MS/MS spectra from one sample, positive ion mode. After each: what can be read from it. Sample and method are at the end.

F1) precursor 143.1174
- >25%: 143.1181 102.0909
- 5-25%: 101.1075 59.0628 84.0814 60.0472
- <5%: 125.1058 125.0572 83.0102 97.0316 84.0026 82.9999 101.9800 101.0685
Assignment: The ion is C7H15N2O+. It comes off at 8 s.
Peak formulas, by exact mass: 84.0814 C5H10N+; 101.1075 C5H13N2+; 102.0909 C5H12NO+; 143.1181 C7H15N2O+ precursor

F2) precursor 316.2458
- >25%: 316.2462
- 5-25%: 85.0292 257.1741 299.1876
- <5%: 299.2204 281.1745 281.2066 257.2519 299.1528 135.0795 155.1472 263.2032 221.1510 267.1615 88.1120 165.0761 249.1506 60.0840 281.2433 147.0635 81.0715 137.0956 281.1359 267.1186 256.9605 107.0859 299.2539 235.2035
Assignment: acylcarnitine; CAR 10:0; C17H33NO4; [M+H]+. Branching and the place of the chain on the backbone are not determined. It comes off at 31 s.
Peak formulas, by exact mass: 85.0292 C4H5O2+; 88.1120 C5H14N+; 107.0859 C8H11+; 135.0795 C9H11O+; 137.0956 C9H13O+; 235.2035 C16H27O+; 257.1741 C14H25O4+; 299.2204 C17H31O4+; 316.2462 C17H34NO4+ precursor

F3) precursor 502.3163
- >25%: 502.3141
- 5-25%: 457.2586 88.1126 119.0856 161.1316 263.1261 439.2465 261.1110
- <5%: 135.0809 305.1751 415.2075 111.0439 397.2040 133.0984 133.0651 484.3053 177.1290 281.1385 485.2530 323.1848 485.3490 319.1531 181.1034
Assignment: Precursor ion composition C29H44NO6+; no structure assigned. It comes off at 61 s.
Peak formulas, by exact mass: 88.1126 C5H14N+; 111.0439 C6H7O2+; 119.0856 C9H11+; 133.0651 C9H9O+; 135.0809 C9H11O+; 161.1316 C12H17+; 261.1110 C15H17O4+; 263.1261 C15H19O4+; 281.1385 C15H21O5+; 305.1751 C18H25O4+; 319.1531 C18H23O5+; 323.1848 C18H27O5+; 415.2075 C24H31O6+; 439.2465 C27H35O5+; 457.2586 C27H37O6+; 484.3053 C29H42NO5+; 502.3141 C29H44NO6+ precursor

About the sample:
Sample origin: Mus musculus
This injection: treatment: high-fat diet plus streptozotocin; strain: C57BL/6; time: 24 weeks of age; material: sciatic nerve
Data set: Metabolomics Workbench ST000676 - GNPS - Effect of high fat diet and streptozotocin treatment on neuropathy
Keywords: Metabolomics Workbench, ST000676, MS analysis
